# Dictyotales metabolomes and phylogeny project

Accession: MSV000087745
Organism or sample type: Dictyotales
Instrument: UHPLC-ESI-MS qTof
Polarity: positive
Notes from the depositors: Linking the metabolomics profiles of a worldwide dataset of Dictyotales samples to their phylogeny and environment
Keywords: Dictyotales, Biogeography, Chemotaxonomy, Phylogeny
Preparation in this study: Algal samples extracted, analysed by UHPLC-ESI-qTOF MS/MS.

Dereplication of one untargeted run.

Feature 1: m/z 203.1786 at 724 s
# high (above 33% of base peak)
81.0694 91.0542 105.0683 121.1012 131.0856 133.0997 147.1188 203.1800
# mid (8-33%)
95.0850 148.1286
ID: Composition C15H23+; not identified further. Confidence 1.00.
Fragment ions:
- 81.0694 = C6H9+
- 91.0542 = C7H7+
- 95.0850 = C7H11+
- 121.1012 = C9H13+ (C6H10 lost)
- 131.0856 = C10H11+ (C5H12 lost)
- 203.1800 = C15H23+ (precursor)

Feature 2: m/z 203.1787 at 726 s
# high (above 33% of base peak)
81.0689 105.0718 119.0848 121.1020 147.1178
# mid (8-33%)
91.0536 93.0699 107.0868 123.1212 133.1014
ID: Composition C15H23+; not identified further. Confidence 1.00.
Fragment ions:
- 81.0689 = C6H9+
- 91.0536 = C7H7+
- 93.0699 = C7H9+
- 119.0848 = C9H11+ (C6H12 lost)
- 121.1020 = C9H13+ (C6H10 lost)
- 133.1014 = C10H13+ (C5H10 lost)

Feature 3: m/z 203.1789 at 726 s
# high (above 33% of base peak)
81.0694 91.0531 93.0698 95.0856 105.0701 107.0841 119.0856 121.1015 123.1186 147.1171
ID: Composition C15H23+; not identified further. Confidence 1.00.
Chance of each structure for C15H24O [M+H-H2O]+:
- 0.21 b-Caryophyllene oxide, C=C1CCC2OC2(C)CCC2C1CC2(C)C
- 0.79 none of these
Fragment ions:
- 81.0694 = C6H9+
- 91.0531 = C7H7+
- 93.0698 = C7H9+
- 95.0856 = C7H11+
- 105.0701 = C8H9+ (C7H14 lost)
- 119.0856 = C9H11+ (C6H12 lost)
- 121.1015 = C9H13+ (C6H10 lost)
- 147.1171 = C11H15+ (C4H8 lost)

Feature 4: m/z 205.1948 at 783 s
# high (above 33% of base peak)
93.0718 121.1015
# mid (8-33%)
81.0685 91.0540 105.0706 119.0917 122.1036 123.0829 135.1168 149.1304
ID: Composition C15H25+; not identified further. Confidence 1.00.
Fragment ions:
- 91.0540 = C7H7+
- 105.0706 = C8H9+
- 121.1015 = C9H13+ (C6H12 lost)
- 135.1168 = C10H15+ (C5H10 lost)

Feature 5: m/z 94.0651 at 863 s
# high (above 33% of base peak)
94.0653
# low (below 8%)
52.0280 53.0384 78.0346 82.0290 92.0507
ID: Composition C6H8N+; not identified further. Confidence 0.92.
Fragment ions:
- 53.0384 = C4H5+ (C2H3N lost)
- 78.0346 = C5H4N+ (CH4 lost)
- 94.0653 = C6H8N+ (precursor)

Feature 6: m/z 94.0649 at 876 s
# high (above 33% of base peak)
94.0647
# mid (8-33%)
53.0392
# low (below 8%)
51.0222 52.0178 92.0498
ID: Composition C6H8N+; not identified further. Confidence 1.00.
Fragment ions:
- 51.0222 = C4H3+ (C2H5N lost)
- 52.0178 = C3H2N+ (C3H6 lost)
- 53.0392 = C4H5+ (C2H3N lost)
- 94.0647 = C6H8N+ (precursor)

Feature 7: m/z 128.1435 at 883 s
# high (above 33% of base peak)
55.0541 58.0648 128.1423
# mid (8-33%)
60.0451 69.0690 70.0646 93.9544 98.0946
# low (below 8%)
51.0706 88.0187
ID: Ion C8H18N+, likely [M+H]+ of C8H17N; structure open. Confidence 0.91.
Fragment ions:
- 55.0541 = C4H7+ (C4H11N lost)
- 58.0648 = C3H8N+ (C5H10 lost)
- 69.0690 = C5H9+ (C3H9N lost)
- 70.0646 = C4H8N+ (C4H10 lost)
- 128.1423 = C8H18N+ (precursor)

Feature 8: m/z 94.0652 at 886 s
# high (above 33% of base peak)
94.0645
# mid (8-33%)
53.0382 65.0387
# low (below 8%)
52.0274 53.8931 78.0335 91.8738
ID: Composition C6H8N+; not identified further. Confidence 1.00.
Fragment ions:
- 53.0382 = C4H5+ (C2H3N lost)
- 65.0387 = C5H5+ (CH3N lost)
- 78.0335 = C5H4N+ (CH4 lost)
- 94.0645 = C6H8N+ (precursor)
